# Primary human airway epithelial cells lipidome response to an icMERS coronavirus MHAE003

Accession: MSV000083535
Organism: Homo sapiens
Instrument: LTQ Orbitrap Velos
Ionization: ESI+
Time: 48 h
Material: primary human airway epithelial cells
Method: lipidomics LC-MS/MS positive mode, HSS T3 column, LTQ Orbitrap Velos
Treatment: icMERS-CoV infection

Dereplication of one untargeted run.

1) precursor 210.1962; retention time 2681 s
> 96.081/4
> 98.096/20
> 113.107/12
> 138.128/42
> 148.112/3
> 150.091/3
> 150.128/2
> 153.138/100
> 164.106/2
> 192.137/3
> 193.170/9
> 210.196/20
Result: Likely formula C12H23N3 ([M+H]+, ion C12H24N3+).
Peak formulas, by exact mass: 98.096: C6H12N+ (loss of C6H12N2) | 113.107: C6H13N2+ (loss of C6H11N) | 138.128: C9H16N+ (loss of C3H8N2) | 153.138: C9H17N2+ (loss of C3H7N) | 193.170: C12H21N2+ (loss of NH3) | 210.196: C12H24N3+ (precursor)

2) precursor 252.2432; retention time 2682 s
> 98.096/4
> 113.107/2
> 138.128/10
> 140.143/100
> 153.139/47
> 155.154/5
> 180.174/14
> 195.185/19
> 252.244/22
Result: Likely formula C15H29N3 ([M+H]+, ion C15H30N3+).
Peak formulas, by exact mass: 98.096: C6H12N+ (loss of C9H18N2) | 138.128: C9H16N+ (loss of C6H14N2) | 140.143: C9H18N+ (loss of C6H12N2) | 153.139: C9H17N2+ (loss of C6H13N) | 155.154: C9H19N2+ (loss of C6H11N) | 180.174: C12H22N+ (loss of C3H8N2) | 195.185: C12H23N2+ (loss of C3H7N) | 252.244: C15H30N3+ (precursor)

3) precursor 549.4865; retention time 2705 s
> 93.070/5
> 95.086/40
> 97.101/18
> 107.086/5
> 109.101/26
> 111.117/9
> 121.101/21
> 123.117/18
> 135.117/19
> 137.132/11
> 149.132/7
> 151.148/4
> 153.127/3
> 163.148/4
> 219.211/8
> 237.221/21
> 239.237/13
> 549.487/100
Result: Likely formula C35H66O5 ([M+H-H2O]+, ion C35H65O4+).
Peak formulas, by exact mass: 93.070: C7H9+ | 95.086: C7H11+ | 97.101: C7H13+ | 107.086: C8H11+ | 109.101: C8H13+ | 111.117: C8H15+ | 121.101: C9H13+ | 123.117: C9H15+ | 135.117: C10H15+ | 137.132: C10H17+ | 149.132: C11H17+ | 151.148: C11H19+ | 153.127: C10H17O+ | 163.148: C12H19+ | 219.211: C16H27+ | 237.221: C16H29O+ | 239.237: C16H31O+ | 549.487: C35H65O4+ (precursor)

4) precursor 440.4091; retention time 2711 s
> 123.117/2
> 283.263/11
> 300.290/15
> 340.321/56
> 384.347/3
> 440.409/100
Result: Likely formula C27H53NO3 ([M+H]+, ion C27H54NO3+).
Peak formulas, by exact mass: 283.263: C18H35O2+ (loss of C9H19NO) | 300.290: C18H38NO2+ (loss of C9H16O) | 340.321: C21H42NO2+ (loss of C6H12O) | 384.347: C23H46NO3+ (loss of C4H8) | 440.409: C27H54NO3+ (precursor)
Candidates for C27H53NO3 [M+H]+, with the chance of each: 0.20 CCCCCCCCCCCCCCCC(=O)OCCN1C(C)(C)CC(O)CC1(C)C (in silico) | 0.80 something else

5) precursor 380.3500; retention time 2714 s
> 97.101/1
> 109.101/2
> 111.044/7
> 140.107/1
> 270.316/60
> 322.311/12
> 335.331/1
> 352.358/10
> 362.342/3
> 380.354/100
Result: Composition C24H46NO2+; not identified further.
Peak formulas, by exact mass: 111.044: C6H7O2+ | 270.316: C18H40N+ (loss of C6H6O2) | 322.311: C21H40NO+ (loss of C3H6O) | 352.358: C23H46NO+ (loss of CO) | 362.342: C24H44NO+ (loss of H2O) | 380.354: C24H46NO2+ (precursor)

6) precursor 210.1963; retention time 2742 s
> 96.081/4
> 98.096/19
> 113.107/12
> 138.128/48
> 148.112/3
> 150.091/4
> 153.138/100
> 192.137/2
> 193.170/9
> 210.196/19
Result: Likely formula C12H23N3 ([M+H]+, ion C12H24N3+).
Peak formulas, by exact mass: 96.081: C6H10N+ (loss of C6H14N2) | 98.096: C6H12N+ (loss of C6H12N2) | 113.107: C6H13N2+ (loss of C6H11N) | 138.128: C9H16N+ (loss of C3H8N2) | 153.138: C9H17N2+ (loss of C3H7N) | 193.170: C12H21N2+ (loss of NH3) | 210.196: C12H24N3+ (precursor)

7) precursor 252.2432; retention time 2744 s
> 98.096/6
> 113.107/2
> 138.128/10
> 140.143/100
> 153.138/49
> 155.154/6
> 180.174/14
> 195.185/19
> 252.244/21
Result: Likely formula C15H29N3 ([M+H]+, ion C15H30N3+).
Peak formulas, by exact mass: 98.096: C6H12N+ (loss of C9H18N2) | 138.128: C9H16N+ (loss of C6H14N2) | 140.143: C9H18N+ (loss of C6H12N2) | 153.138: C9H17N2+ (loss of C6H13N) | 155.154: C9H19N2+ (loss of C6H11N) | 180.174: C12H22N+ (loss of C3H8N2) | 195.185: C12H23N2+ (loss of C3H7N) | 252.244: C15H30N3+ (precursor)

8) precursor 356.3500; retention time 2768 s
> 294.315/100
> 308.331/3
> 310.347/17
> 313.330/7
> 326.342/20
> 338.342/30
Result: Likely formula C22H45NO2 ([M+H]+, ion C22H46NO2+).
Peak formulas, by exact mass: 294.315: C20H40N+ (loss of C2H6O2) | 310.347: C21H44N+ (loss of CH2O2) | 326.342: C21H44NO+ (loss of CH2O) | 338.342: C22H44NO+ (loss of H2O)
Candidates for C22H45NO2 [M+H]+, with the chance of each: 0.12 n-oleyldiethanolamine, CCCCCCCCC=CCCCCCCCCN(CCO)CCO | 0.88 something else

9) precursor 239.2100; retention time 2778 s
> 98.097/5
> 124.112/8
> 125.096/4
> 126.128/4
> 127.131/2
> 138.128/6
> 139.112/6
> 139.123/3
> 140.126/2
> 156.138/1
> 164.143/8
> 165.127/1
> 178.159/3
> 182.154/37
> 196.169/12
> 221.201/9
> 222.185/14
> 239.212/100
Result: Likely formula C14H26N2O ([M+H]+, ion C14H27N2O+).
Peak formulas, by exact mass: 98.097: C6H12N+ (loss of C8H15NO) | 124.112: C8H14N+ (loss of C6H13NO) | 125.096: C8H13O+ (loss of C6H14N2) | 126.128: C8H16N+ (loss of C6H11NO) | 138.128: C9H16N+ (loss of C5H11NO) | 139.112: C9H15O+ (loss of C5H12N2) | 139.123: C8H15N2+ (loss of C6H12O) | 164.143: C11H18N+ (loss of C3H9NO) | 178.159: C12H20N+ (loss of C2H7NO) | 182.154: C11H20NO+ (loss of C3H7N) | 196.169: C12H22NO+ (loss of C2H5N) | 221.201: C14H25N2+ (loss of H2O) | 222.185: C14H24NO+ (loss of NH3) | 239.212: C14H27N2O+ (precursor)

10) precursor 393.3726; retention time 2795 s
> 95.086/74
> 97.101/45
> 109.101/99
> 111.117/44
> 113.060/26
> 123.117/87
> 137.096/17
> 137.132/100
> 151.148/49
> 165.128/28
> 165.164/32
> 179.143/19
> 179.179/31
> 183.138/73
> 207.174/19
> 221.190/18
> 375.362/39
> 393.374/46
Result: Tentative composition C26H49O2+.
Peak formulas, by exact mass: 95.086: C7H11+ | 97.101: C7H13+ | 109.101: C8H13+ | 111.117: C8H15+ | 113.060: C6H9O2+ | 123.117: C9H15+ | 137.096: C9H13O+ | 137.132: C10H17+ | 151.148: C11H19+ | 165.128: C11H17O+ | 165.164: C12H21+ | 179.143: C12H19O+ | 179.179: C13H23+ | 183.138: C11H19O2+ | 207.174: C14H23O+ (loss of C12H26O) | 221.190: C15H25O+ (loss of C11H24O) | 375.362: C26H47O+ (loss of H2O) | 393.374: C26H49O2+ (precursor)

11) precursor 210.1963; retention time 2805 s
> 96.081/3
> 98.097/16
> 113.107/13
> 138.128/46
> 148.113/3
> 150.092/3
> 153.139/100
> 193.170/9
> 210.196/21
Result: Likely formula C12H23N3 ([M+H]+, ion C12H24N3+).
Peak formulas, by exact mass: 98.097: C6H12N+ (loss of C6H12N2) | 113.107: C6H13N2+ (loss of C6H11N) | 138.128: C9H16N+ (loss of C3H8N2) | 153.139: C9H17N2+ (loss of C3H7N) | 193.170: C12H21N2+ (loss of NH3) | 210.196: C12H24N3+ (precursor)

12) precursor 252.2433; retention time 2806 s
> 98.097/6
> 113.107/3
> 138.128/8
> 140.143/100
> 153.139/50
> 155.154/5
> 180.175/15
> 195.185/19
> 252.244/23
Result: Likely formula C15H29N3 ([M+H]+, ion C15H30N3+).
Peak formulas, by exact mass: 98.097: C6H12N+ (loss of C9H18N2) | 138.128: C9H16N+ (loss of C6H14N2) | 140.143: C9H18N+ (loss of C6H12N2) | 153.139: C9H17N2+ (loss of C6H13N) | 155.154: C9H19N2+ (loss of C6H11N) | 180.175: C12H22N+ (loss of C3H8N2) | 195.185: C12H23N2+ (loss of C3H7N) | 252.244: C15H30N3+ (precursor)

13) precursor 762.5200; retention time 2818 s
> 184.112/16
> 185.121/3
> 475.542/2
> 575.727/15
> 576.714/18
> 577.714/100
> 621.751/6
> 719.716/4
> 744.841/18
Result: No confident match or formula.

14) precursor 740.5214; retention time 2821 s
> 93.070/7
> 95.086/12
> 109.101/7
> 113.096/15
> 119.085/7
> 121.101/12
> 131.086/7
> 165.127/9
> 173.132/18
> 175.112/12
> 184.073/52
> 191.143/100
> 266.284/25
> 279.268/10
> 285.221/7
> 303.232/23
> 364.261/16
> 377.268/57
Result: Composition C41H75NO8P+; not identified further.
Peak formulas, by exact mass: 93.070: C7H9+ | 95.086: C7H11+ | 109.101: C8H13+ | 113.096: C7H13O+ | 119.085: C9H11+ | 121.101: C9H13+ | 131.086: C10H11+ | 165.127: C11H17O+ | 173.132: C13H17+ | 175.112: C12H15O+ | 184.073: C5H15NO4P+ | 191.143: C13H19O+ | 266.284: C18H36N+ | 279.268: C19H35O+ | 285.221: C20H29O+ | 303.232: C20H31O2+ | 377.268: C23H37O4+

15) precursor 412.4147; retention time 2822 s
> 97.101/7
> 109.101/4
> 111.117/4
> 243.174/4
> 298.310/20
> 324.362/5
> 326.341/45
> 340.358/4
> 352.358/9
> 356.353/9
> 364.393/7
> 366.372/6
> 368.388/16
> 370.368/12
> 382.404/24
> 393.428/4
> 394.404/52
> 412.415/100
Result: Likely formula C26H53NO2 ([M+H]+, ion C26H54NO2+).
Peak formulas, by exact mass: 97.101: C7H13+ | 109.101: C8H13+ | 111.117: C8H15+ | 298.310: C19H40NO+ (loss of C7H14O) | 324.362: C22H46N+ (loss of C4H8O2) | 326.341: C21H44NO+ (loss of C5H10O) | 340.358: C22H46NO+ (loss of C4H8O) | 352.358: C23H46NO+ (loss of C3H8O) | 356.353: C22H46NO2+ (loss of C4H8) | 364.393: C25H50N+ (loss of CH4O2) | 366.372: C24H48NO+ (loss of C2H6O) | 368.388: C24H50NO+ (loss of C2H4O) | 370.368: C23H48NO2+ (loss of C3H6) | 382.404: C25H52NO+ (loss of CH2O) | 394.404: C26H52NO+ (loss of H2O) | 412.415: C26H54NO2+ (precursor)

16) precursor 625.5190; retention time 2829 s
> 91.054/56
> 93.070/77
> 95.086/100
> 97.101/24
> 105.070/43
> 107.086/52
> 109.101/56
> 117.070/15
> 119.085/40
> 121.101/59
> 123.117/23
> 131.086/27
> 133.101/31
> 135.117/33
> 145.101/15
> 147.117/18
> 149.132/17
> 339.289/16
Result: Tentative composition C41H69O4+.
Peak formulas, by exact mass: 91.054: C7H7+ | 93.070: C7H9+ | 95.086: C7H11+ | 97.101: C7H13+ | 105.070: C8H9+ | 107.086: C8H11+ | 109.101: C8H13+ | 117.070: C9H9+ | 119.085: C9H11+ | 121.101: C9H13+ | 123.117: C9H15+ | 131.086: C10H11+ | 133.101: C10H13+ | 135.117: C10H15+ | 145.101: C11H13+ | 147.117: C11H15+ | 149.132: C11H17+ | 339.289: C21H39O3+

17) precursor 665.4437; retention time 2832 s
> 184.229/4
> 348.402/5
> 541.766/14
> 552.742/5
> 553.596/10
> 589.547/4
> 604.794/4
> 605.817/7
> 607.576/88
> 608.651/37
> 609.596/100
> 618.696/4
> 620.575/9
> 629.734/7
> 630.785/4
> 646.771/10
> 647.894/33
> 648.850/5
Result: No annotation.

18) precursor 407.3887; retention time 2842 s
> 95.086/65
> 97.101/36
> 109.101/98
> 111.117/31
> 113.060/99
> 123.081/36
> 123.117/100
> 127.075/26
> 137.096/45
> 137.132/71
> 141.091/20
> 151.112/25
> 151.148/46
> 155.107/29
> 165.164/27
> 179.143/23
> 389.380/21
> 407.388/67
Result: Composition C27H51O2+; not identified further.
Peak formulas, by exact mass: 95.086: C7H11+ | 97.101: C7H13+ | 109.101: C8H13+ | 111.117: C8H15+ | 113.060: C6H9O2+ | 123.081: C8H11O+ | 123.117: C9H15+ | 127.075: C7H11O2+ | 137.096: C9H13O+ | 137.132: C10H17+ | 141.091: C8H13O2+ | 151.112: C10H15O+ | 151.148: C11H19+ | 155.107: C9H15O2+ | 165.164: C12H21+ | 179.143: C12H19O+ | 389.380: C27H49O+ (loss of H2O) | 407.388: C27H51O2+ (precursor)

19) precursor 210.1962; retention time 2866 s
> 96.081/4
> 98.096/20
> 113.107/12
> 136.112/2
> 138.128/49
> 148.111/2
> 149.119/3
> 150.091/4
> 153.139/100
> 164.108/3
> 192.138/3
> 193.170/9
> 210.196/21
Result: Likely formula C12H23N3 ([M+H]+, ion C12H24N3+).
Peak formulas, by exact mass: 98.096: C6H12N+ (loss of C6H12N2) | 113.107: C6H13N2+ (loss of C6H11N) | 138.128: C9H16N+ (loss of C3H8N2) | 153.139: C9H17N2+ (loss of C3H7N) | 193.170: C12H21N2+ (loss of NH3) | 210.196: C12H24N3+ (precursor)

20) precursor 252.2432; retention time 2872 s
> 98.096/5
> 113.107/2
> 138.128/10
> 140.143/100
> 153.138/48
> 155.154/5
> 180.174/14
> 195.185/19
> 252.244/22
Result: Likely formula C15H29N3 ([M+H]+, ion C15H30N3+).
Peak formulas, by exact mass: 98.096: C6H12N+ (loss of C9H18N2) | 138.128: C9H16N+ (loss of C6H14N2) | 140.143: C9H18N+ (loss of C6H12N2) | 153.138: C9H17N2+ (loss of C6H13N) | 155.154: C9H19N2+ (loss of C6H11N) | 180.174: C12H22N+ (loss of C3H8N2) | 195.185: C12H23N2+ (loss of C3H7N) | 252.244: C15H30N3+ (precursor)

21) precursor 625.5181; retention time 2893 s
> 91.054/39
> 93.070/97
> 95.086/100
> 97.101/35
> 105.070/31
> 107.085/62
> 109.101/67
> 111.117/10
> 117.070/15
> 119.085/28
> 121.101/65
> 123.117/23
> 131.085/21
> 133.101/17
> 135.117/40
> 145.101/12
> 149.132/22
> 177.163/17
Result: Likely formula C41H70O5 ([M+H-H2O]+, ion C41H69O4+). Likely class: Glycerolipids.
Peak formulas, by exact mass: 91.054: C7H7+ | 93.070: C7H9+ | 95.086: C7H11+ | 97.101: C7H13+ | 105.070: C8H9+ | 107.085: C8H11+ | 109.101: C8H13+ | 111.117: C8H15+ | 117.070: C9H9+ | 119.085: C9H11+ | 121.101: C9H13+ | 123.117: C9H15+ | 131.085: C10H11+ | 133.101: C10H13+ | 135.117: C10H15+ | 145.101: C11H13+ | 149.132: C11H17+ | 177.163: C13H21+

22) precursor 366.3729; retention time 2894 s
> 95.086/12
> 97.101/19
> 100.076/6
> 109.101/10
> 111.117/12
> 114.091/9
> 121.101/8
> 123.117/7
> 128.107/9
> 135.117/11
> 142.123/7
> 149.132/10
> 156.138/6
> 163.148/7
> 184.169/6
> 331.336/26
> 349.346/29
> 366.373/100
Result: Likely formula C24H47NO ([M+H]+, ion C24H48NO+).
Peak formulas, by exact mass: 95.086: C7H11+ | 97.101: C7H13+ | 100.076: C5H10NO+ | 109.101: C8H13+ | 111.117: C8H15+ | 114.091: C6H12NO+ | 121.101: C9H13+ | 123.117: C9H15+ | 128.107: C7H14NO+ | 135.117: C10H15+ | 142.123: C8H16NO+ | 149.132: C11H17+ | 156.138: C9H18NO+ | 163.148: C12H19+ | 184.169: C11H22NO+ (loss of C13H26) | 331.336: C24H43+ (loss of H2O + NH3) | 349.346: C24H45O+ (loss of NH3) | 366.373: C24H48NO+ (precursor)

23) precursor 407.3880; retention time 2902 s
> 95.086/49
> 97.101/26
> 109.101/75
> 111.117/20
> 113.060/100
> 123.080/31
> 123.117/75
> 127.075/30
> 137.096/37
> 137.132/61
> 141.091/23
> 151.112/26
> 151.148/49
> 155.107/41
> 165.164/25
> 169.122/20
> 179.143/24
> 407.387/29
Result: Composition C27H51O2+; not identified further.
Peak formulas, by exact mass: 95.086: C7H11+ | 97.101: C7H13+ | 109.101: C8H13+ | 111.117: C8H15+ | 113.060: C6H9O2+ | 123.080: C8H11O+ | 123.117: C9H15+ | 127.075: C7H11O2+ | 137.096: C9H13O+ | 137.132: C10H17+ | 141.091: C8H13O2+ | 151.112: C10H15O+ | 151.148: C11H19+ | 155.107: C9H15O2+ | 165.164: C12H21+ | 169.122: C10H17O2+ | 179.143: C12H19O+ | 407.387: C27H51O2+ (precursor)

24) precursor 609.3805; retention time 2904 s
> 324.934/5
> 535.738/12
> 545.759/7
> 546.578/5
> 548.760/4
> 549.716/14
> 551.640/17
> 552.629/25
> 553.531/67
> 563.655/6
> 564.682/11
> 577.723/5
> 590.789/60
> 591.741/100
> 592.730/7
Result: Unassigned.

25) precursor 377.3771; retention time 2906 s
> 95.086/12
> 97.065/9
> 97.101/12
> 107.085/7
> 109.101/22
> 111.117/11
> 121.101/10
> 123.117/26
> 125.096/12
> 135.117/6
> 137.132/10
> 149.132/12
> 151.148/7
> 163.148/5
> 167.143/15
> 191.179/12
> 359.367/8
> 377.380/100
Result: Tentative composition C26H49O+.
Peak formulas, by exact mass: 95.086: C7H11+ | 97.065: C6H9O+ | 97.101: C7H13+ | 107.085: C8H11+ | 109.101: C8H13+ | 111.117: C8H15+ | 121.101: C9H13+ | 123.117: C9H15+ | 125.096: C8H13O+ | 135.117: C10H15+ | 137.132: C10H17+ | 149.132: C11H17+ | 151.148: C11H19+ | 163.148: C12H19+ | 167.143: C11H19O+ | 191.179: C14H23+ (loss of C12H26O) | 359.367: C26H47+ (loss of H2O) | 377.380: C26H49O+ (precursor)

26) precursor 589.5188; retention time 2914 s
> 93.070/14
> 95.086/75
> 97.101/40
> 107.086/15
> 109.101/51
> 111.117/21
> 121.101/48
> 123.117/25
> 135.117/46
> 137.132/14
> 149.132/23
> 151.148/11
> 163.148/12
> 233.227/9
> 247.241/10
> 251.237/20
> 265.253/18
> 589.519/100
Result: Likely formula C38H70O5 ([M+H-H2O]+, ion C38H69O4+). Likely class: Glycerolipids.
Peak formulas, by exact mass: 93.070: C7H9+ | 95.086: C7H11+ | 97.101: C7H13+ | 107.086: C8H11+ | 109.101: C8H13+ | 111.117: C8H15+ | 121.101: C9H13+ | 123.117: C9H15+ | 135.117: C10H15+ | 137.132: C10H17+ | 149.132: C11H17+ | 151.148: C11H19+ | 163.148: C12H19+ | 233.227: C17H29+ | 247.241: C18H31+ | 251.237: C17H31O+ | 265.253: C18H33O+ | 589.519: C38H69O4+ (precursor)

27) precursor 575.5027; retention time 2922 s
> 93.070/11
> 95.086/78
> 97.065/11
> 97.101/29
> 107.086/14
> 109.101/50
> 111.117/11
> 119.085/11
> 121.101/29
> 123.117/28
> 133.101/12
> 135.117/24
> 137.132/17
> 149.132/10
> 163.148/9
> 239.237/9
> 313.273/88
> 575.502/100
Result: Likely formula C37H68O5 ([M+H-H2O]+, ion C37H67O4+).
Peak formulas, by exact mass: 93.070: C7H9+ | 95.086: C7H11+ | 97.065: C6H9O+ | 97.101: C7H13+ | 107.086: C8H11+ | 109.101: C8H13+ | 111.117: C8H15+ | 119.085: C9H11+ | 121.101: C9H13+ | 123.117: C9H15+ | 133.101: C10H13+ | 135.117: C10H15+ | 137.132: C10H17+ | 149.132: C11H17+ | 163.148: C12H19+ | 239.237: C16H31O+ | 313.273: C19H37O3+ | 575.502: C37H67O4+ (precursor)

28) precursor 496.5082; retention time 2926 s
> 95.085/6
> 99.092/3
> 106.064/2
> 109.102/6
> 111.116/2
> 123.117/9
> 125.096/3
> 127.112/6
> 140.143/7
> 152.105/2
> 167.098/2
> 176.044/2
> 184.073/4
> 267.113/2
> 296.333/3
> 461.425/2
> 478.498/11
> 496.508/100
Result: Best formula C32H65NO2 as [M+H]+; not identified further.
Peak formulas, by exact mass: 95.085: C7H11+ | 109.102: C8H13+ | 111.116: C8H15+ | 123.117: C9H15+ | 125.096: C8H13O+ | 127.112: C8H15O+ | 140.143: C9H18N+ | 296.333: C20H42N+ | 478.498: C32H64NO+ (loss of H2O) | 496.508: C32H66NO2+ (precursor)

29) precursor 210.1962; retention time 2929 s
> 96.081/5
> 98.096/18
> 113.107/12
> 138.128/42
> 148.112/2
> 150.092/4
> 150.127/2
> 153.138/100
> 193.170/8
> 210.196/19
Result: Likely formula C12H23N3 ([M+H]+, ion C12H24N3+).
Peak formulas, by exact mass: 96.081: C6H10N+ (loss of C6H14N2) | 98.096: C6H12N+ (loss of C6H12N2) | 113.107: C6H13N2+ (loss of C6H11N) | 138.128: C9H16N+ (loss of C3H8N2) | 153.138: C9H17N2+ (loss of C3H7N) | 193.170: C12H21N2+ (loss of NH3) | 210.196: C12H24N3+ (precursor)
